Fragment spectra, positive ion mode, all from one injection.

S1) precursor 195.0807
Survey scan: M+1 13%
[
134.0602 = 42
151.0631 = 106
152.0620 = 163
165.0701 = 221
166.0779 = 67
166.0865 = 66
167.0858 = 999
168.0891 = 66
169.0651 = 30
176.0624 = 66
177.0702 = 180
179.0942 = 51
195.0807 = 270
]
Ion formula C14H11O+; adduct and structure open. Confidence 1.00. Observed at 9.1 min. CE 55.

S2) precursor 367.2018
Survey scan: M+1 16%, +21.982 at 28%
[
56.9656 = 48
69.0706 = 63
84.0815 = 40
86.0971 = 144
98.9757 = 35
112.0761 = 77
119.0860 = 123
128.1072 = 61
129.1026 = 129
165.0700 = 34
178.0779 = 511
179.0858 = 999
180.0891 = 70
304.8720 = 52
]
Main product ions: 179.0858 C14H11+, 86.0971 C5H12N+. Ion C22H27N2O3+, likely [M+H]+ of C22H26N2O3; structure open. Class: Fluorenes. Confidence 0.97. Observed at 9.2 min. CE 55.
Chance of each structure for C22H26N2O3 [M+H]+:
22% CC(=O)NCCCCCNC(=O)OCC1c2ccccc2-c2ccccc21 (in silico)
78% something else

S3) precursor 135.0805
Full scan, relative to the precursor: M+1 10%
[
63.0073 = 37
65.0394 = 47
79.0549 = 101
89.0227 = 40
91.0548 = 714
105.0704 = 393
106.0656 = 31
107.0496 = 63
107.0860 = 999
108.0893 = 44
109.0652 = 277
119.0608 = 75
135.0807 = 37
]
Peaks explained: 107.0860 C8H11+, 91.0548 C7H7+. Ion formula C9H11O+; adduct and structure open. Class: Benzene and substituted derivatives. Confidence 1.00. Observed at 9.2 min. CE 55.

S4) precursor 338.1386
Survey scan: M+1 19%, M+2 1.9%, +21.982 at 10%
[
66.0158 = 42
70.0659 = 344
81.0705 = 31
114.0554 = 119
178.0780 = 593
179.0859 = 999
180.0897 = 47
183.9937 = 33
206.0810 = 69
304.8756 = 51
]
Fragment formulas: 206.0810 C11H12NO3+, 179.0859 C14H11+, 114.0554 C5H8NO2+, 70.0659 C4H8N+. Ion formula C20H20NO4+; adduct and structure open. Confidence 1.00. Observed at 9.2 min. CE 55.

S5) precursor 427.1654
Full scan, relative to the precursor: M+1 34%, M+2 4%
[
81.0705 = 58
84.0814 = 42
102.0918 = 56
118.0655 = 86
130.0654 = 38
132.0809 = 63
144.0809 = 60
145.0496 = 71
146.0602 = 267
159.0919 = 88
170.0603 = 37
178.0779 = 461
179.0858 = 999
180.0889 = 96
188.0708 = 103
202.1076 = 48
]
Main product ions: 179.0858 C14H11+, 146.0602 C9H8NO+. C26H22N2O4, [M+H]+: O=C(NC(Cc1c[nH]c2ccccc12)C(=O)O)OCC1c2ccccc2-c2ccccc21 or an isomer (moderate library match). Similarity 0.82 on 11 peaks. Observed at 9.2 min. CE 55.

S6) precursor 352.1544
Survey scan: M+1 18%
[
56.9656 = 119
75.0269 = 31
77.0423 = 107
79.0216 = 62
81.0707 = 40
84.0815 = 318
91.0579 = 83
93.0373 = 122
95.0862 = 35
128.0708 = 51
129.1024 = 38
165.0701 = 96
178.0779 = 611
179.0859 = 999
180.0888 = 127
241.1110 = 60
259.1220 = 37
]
Fragments: 179.0859 C14H11+, 165.0701 C13H9+, 128.0708 C6H10NO2+, 84.0815 C5H10N+. Ion formula C21H22NO4+; adduct and structure open. Confidence 0.99. Observed at 9.2 min. CE 55.

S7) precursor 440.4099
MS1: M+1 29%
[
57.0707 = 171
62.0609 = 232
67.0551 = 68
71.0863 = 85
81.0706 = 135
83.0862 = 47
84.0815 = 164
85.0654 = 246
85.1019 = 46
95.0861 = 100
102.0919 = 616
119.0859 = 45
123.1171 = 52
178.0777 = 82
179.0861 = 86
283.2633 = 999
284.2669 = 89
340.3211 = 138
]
Assigned ions: 283.2633 C18H35O2+, 102.0919 C5H12NO+, 85.0654 C5H9O+, 62.0609 C2H8NO+. Ion C27H54NO3+, likely [M+H]+ of C27H53NO3; structure open. Confidence 0.74. Observed at 9.2 min. CE 55.

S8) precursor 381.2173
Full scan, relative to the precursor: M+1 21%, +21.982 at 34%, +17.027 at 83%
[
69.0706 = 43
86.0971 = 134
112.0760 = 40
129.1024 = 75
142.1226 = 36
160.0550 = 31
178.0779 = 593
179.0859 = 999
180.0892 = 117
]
Main product ions: 179.0859 C14H11+, 129.1024 C6H13N2O+, 86.0971 C5H12N+. Ion C23H29N2O3+, likely [M+H]+ of C23H28N2O3; structure open. Class: Fluorenes. Confidence 0.92. Observed at 9.3 min. CE 55.
Chance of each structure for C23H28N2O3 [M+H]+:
21% CCC(=O)NCCCCCNC(=O)OCC1c2ccccc2-c2ccccc21 (in silico)
79% something else

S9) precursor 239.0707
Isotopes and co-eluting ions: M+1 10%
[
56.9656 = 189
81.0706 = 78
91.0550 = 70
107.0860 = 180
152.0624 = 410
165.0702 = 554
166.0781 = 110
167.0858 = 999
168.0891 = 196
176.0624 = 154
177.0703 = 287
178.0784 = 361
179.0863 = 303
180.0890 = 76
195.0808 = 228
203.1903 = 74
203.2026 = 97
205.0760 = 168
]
Fragment formulas: 195.0808 C14H11O+, 177.0703 C14H9+, 167.0858 C13H11+, 165.0702 C13H9+. Ion C15H11O3+, likely [M+H]+ of C15H10O3; structure open. Confidence 0.95. Observed at 9.3 min. CE 55.

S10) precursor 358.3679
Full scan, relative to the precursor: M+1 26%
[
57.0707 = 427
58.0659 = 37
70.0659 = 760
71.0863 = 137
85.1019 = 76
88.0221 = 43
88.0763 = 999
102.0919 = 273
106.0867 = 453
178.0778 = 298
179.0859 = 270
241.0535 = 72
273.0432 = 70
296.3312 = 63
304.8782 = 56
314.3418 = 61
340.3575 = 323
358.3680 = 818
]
Fragments: 85.1019 C6H13+, 71.0863 C5H11+, 57.0707 C4H9+. Ion formula C22H48NO2+; adduct and structure open. Confidence 1.00. Observed at 9.3 min. CE 55.

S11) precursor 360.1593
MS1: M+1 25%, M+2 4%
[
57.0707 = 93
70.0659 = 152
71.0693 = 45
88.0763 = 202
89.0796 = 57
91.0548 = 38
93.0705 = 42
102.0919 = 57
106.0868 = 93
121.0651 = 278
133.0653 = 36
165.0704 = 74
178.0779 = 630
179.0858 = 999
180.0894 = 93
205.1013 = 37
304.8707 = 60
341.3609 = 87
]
Fragment formulas: 179.0858 C14H11+, 121.0651 C8H9O+, 106.0868 C4H12NO2+, 88.0763 C4H10NO+, 70.0659 C4H8N+, 57.0707 C4H9+. Ion C23H22NO3+, likely [M+H]+ of C23H21NO3; structure open. Class: Fluorenes. Confidence 0.94. Observed at 9.3 min. CE 55.
Chance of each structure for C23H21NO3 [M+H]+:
9% 9H-fluoren-9-ylmethyl N-[2-(4-hydroxyphenyl)ethyl]carbamate, O=C(NCCc1ccc(O)cc1)OCC1c2ccccc2-c2ccccc21 (in silico)
5% O=C(NC(CO)c1ccccc1)OCC1c2ccccc2-c2ccccc21
4% CC(NC(=O)OCC1c2ccccc2-c2ccccc21)c1ccc(O)cc1
82% something else

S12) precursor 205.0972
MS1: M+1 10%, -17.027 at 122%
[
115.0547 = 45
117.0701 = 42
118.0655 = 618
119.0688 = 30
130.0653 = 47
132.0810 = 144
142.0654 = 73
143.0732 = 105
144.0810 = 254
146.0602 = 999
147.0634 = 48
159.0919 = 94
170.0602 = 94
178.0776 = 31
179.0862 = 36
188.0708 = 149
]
Assigned ions: 146.0602 C9H8NO+, 144.0810 C10H10N+, 118.0655 C8H8N+. [M+H]+ of Tryptophan (C11H12N2O2); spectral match. NC(Cc1c[nH]c2ccccc12)C(=O)O. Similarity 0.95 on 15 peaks. Observed at 9.3 min. CE 55.

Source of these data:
Species: Bacteroides thetaiotaomicron
Mass spectrometer: Thermo Q-Exactive HF
Preparation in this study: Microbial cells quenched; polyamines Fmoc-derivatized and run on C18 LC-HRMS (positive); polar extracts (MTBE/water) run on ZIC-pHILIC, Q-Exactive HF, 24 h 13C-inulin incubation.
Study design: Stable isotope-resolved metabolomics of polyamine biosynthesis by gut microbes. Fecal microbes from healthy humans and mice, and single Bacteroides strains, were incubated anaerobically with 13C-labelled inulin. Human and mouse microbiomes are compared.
Sample metadata: method: Fmoc-derivatization-LC-HRMS; time: 24 h; strain: ATCC 29148; material: microbial cells; treatment: 13C-labelled inulin tracer
Data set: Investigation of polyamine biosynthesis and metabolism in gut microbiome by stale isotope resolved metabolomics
